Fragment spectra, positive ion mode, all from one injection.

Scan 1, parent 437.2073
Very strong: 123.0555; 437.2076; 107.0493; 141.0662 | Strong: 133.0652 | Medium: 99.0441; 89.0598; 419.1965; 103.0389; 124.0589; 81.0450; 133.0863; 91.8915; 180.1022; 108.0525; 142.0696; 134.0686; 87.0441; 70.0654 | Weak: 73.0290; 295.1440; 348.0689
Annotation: Tentative composition C25H29N2O5+. (p = 0.65). Retention 3.1 min.
Assigned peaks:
  437.2076 = precursor
  419.1965 = C25H27N2O4+ (H2O lost)
  180.1022 = C10H14NO2+
  141.0662 = C6H9N2O2+
  133.0652 = C9H9O+
  123.0555 = C6H7N2O+
  107.0493 = C7H7O+
  103.0389 = C4H7O3+
  99.0441 = C5H7O2+
  87.0441 = C4H7O2+
  81.0450 = C4H5N2+
  70.0654 = C4H8N+

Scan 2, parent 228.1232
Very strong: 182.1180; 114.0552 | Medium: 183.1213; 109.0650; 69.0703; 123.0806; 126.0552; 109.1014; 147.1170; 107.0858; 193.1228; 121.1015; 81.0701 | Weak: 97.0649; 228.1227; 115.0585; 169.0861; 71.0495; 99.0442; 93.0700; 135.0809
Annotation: C11H18NO4+; most likely C11H17NO4 as [M+H]+. No structure assigned. (p = 0.95). Retention 3.1 min.
Possible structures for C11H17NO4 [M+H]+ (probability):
  20% CCC(C)C(C(=O)O)N1C(=O)CC(C)C1=O
  80% none of these
Assigned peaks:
  228.1227 = precursor
  182.1180 = C10H16NO2+ (CH2O2 lost)
  126.0552 = C6H8NO2+ (C5H10O2 lost)
  123.0806 = C8H11O+ (C3H7NO3 lost)
  121.1015 = C9H13+ (C2H5NO4 lost)
  114.0552 = C5H8NO2+ (C6H10O2 lost)
  109.1014 = C8H13+ (C3H5NO4 lost)
  109.0650 = C7H9O+ (C4H9NO3 lost)
  107.0858 = C8H11+ (C3H7NO4 lost)
  81.0701 = C6H9+ (C5H9NO4 lost)
  69.0703 = C5H9+ (C6H9NO4 lost)

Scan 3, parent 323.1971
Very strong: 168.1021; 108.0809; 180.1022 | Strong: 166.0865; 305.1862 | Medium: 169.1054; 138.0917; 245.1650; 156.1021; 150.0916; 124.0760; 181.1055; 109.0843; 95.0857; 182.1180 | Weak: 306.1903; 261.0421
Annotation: Tentative composition C17H27N2O4+. (p = 0.64). Retention 3.1 min.
Assigned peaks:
  305.1862 = C17H25N2O3+ (H2O lost)
  245.1650 = C15H21N2O+ (C2H6O3 lost)
  182.1180 = C10H16NO2+ (C7H11NO2 lost)
  180.1022 = C10H14NO2+ (C7H13NO2 lost)
  168.1021 = C9H14NO2+ (C8H13NO2 lost)
  166.0865 = C9H12NO2+ (C8H15NO2 lost)
  156.1021 = C8H14NO2+ (C9H13NO2 lost)
  150.0916 = C9H12NO+ (C8H15NO3 lost)
  138.0917 = C8H12NO+ (C9H15NO3 lost)
  124.0760 = C7H10NO+ (C10H17NO3 lost)
  108.0809 = C7H10N+
  95.0857 = C7H11+

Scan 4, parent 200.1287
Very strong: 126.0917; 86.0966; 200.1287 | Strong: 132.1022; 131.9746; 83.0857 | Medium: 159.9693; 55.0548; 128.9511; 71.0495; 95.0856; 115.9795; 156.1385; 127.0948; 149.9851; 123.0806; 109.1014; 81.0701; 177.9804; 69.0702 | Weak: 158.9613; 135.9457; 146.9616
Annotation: Composition C10H18NO3+; not identified further. (p = 0.97). Retention 3.1 min.
Assigned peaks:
  200.1287 = precursor
  156.1385 = C9H18NO+ (CO2 lost)
  132.1022 = C6H14NO2+ (C4H4O lost)
  126.0917 = C7H12NO+ (C3H6O2 lost)
  123.0806 = C8H11O+ (C2H7NO2 lost)
  109.1014 = C8H13+ (C2H5NO3 lost)
  95.0856 = C7H11+ (C3H7NO3 lost)
  86.0966 = C5H12N+ (C5H6O3 lost)
  83.0857 = C6H11+ (C4H7NO3 lost)
  81.0701 = C6H9+ (C4H9NO3 lost)
  71.0495 = C4H7O+ (C6H11NO2 lost)
  69.0702 = C5H9+ (C5H9NO3 lost)
  55.0548 = C4H7+ (C6H11NO3 lost)

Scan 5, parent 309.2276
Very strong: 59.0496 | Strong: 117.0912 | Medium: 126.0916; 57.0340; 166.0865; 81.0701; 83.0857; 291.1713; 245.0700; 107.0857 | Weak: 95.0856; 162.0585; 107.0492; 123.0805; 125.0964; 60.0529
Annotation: C15H33O6+; most likely C15H32O6 as [M+H]+. No structure assigned. Likely class: Organooxygen compounds. (p = 0.91). Retention 3.1 min.
Possible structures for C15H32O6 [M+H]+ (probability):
  28% PPG (5), CC(O)COC(C)COC(C)COC(C)COC(C)CO
  8% CC(O)COCC(C)OC(C)COCC(C)OC(C)CO
  4% CC(O)COC(C)COCC(C)OCC(C)OCC(C)O
  3% OCCCOCCCOCCCOCCCOCCCO
  57% none of these
Assigned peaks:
  117.0912 = C6H13O2+ (C9H20O4 lost)
  107.0857 = C8H11+
  83.0857 = C6H11+
  81.0701 = C6H9+
  59.0496 = C3H7O+
  57.0340 = C3H5O+

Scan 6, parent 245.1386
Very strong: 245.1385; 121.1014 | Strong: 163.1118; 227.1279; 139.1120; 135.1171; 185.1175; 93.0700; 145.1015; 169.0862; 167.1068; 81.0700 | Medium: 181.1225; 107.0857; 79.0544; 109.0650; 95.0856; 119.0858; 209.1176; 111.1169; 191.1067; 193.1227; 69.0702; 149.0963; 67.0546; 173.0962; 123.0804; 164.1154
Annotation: Composition C12H21O5+; not identified further. (p = 1.00). Retention 3.1 min.
Assigned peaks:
  245.1385 = precursor
  227.1279 = C12H19O4+ (H2O lost)
  209.1176 = C12H17O3+ (2 H2O lost)
  191.1067 = C12H15O2+ (3 H2O lost)
  185.1175 = C10H17O3+ (C2H4O2 lost)
  181.1225 = C11H17O2+ (CH2O2 + H2O lost)
  173.0962 = C12H13O+ (H8O4 lost)
  169.0862 = C9H13O3+ (C3H8O2 lost)
  167.1068 = C10H15O2+ (C2H6O3 lost)
  163.1118 = C11H15O+ (CH6O4 lost)
  149.0963 = C10H13O+ (C2H8O4 lost)
  145.1015 = C11H13+ (CH8O5 lost)
  139.1120 = C9H15O+ (C3H6O4 lost)
  135.1171 = C10H15+ (C2H6O5 lost)
  123.0804 = C8H11O+ (C4H10O4 lost)
  121.1014 = C9H13+ (C3H8O5 lost)
  119.0858 = C9H11+ (C3H10O5 lost)
  111.1169 = C8H15+ (C4H6O5 lost)
  109.0650 = C7H9O+ (C5H12O4 lost)
  107.0857 = C8H11+ (C4H10O5 lost)
  95.0856 = C7H11+ (C5H10O5 lost)
  93.0700 = C7H9+ (C5H12O5 lost)
  81.0700 = C6H9+ (C6H12O5 lost)
  79.0544 = C6H7+ (C6H14O5 lost)
  69.0702 = C5H9+ (C7H12O5 lost)
  67.0546 = C5H7+ (C7H14O5 lost)

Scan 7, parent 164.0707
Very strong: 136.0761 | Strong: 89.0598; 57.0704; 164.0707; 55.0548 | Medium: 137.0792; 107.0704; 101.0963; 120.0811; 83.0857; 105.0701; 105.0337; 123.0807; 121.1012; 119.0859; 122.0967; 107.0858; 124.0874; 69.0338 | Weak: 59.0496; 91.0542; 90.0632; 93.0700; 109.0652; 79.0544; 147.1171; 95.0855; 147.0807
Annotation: Composition C9H10NO2+; not identified further. (p = 0.99). Retention 3.1 min.
Assigned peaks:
  164.0707 = precursor
  136.0761 = C8H10NO+ (CO lost)
  120.0811 = C8H10N+ (CO2 lost)
  105.0701 = C8H9+ (CHNO2 lost)
  105.0337 = C7H5O+ (C2H5NO lost)
  69.0338 = C4H5O+ (C5H5NO lost)
  55.0548 = C4H7+ (C5H3NO2 lost)

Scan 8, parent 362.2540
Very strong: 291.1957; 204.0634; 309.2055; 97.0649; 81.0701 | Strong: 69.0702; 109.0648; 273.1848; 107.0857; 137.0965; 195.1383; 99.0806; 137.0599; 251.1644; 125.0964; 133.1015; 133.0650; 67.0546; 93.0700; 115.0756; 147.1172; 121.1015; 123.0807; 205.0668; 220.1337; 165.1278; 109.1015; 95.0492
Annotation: C18H36NO6+; most likely C18H32O6 as [M+NH4]+. No structure assigned. (p = 0.99). Retention 3.2 min.
Possible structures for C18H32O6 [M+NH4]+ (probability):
  7% delta14-9-PhytoF, CCC(O)C=CC(O)C1CC(O)C(CCCCCCCC(=O)O)O1
  6% delta14-10-PhytoF, CCC(O)C=CC1OC(C(O)CCCCCCCC(=O)O)CC1O
  6% FA 18:2+4O, CCC(O)C1CC(O)C(C=CC(O)CCCCCCCC(=O)O)O1
  5% delta10-13-PhytoF, CCC1OC(C(O)C=CC(O)CCCCCCCC(=O)O)CC1O
  76% none of these
Assigned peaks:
  309.2055 = C18H29O4+ (2 H2O + NH3 lost)
  291.1957 = C18H27O3+ (H9NO3 lost)
  273.1848 = C18H25O2+ (H11NO4 lost)
  251.1644 = C15H23O3+ (C3H13NO3 lost)
  195.1383 = C12H19O2+ (C6H17NO4 lost)
  165.1278 = C11H17O+ (C7H19NO5 lost)
  147.1172 = C11H15+
  137.0965 = C9H13O+
  137.0599 = C8H9O2+
  133.1015 = C10H13+
  133.0650 = C9H9O+
  125.0964 = C8H13O+
  123.0807 = C8H11O+
  121.1015 = C9H13+
  115.0756 = C6H11O2+
  109.1015 = C8H13+
  109.0648 = C7H9O+
  107.0857 = C8H11+
  99.0806 = C6H11O+
  97.0649 = C6H9O+
  95.0492 = C6H7O+
  93.0700 = C7H9+
  81.0701 = C6H9+
  69.0702 = C5H9+
  67.0546 = C5H7+

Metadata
Source: Homo sapiens
Mass spectrometer: Q Exactive
Study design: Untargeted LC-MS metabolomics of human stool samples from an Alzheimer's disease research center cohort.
Material: stool
Dataset: U19 Stanford ADRC Samples
Accession: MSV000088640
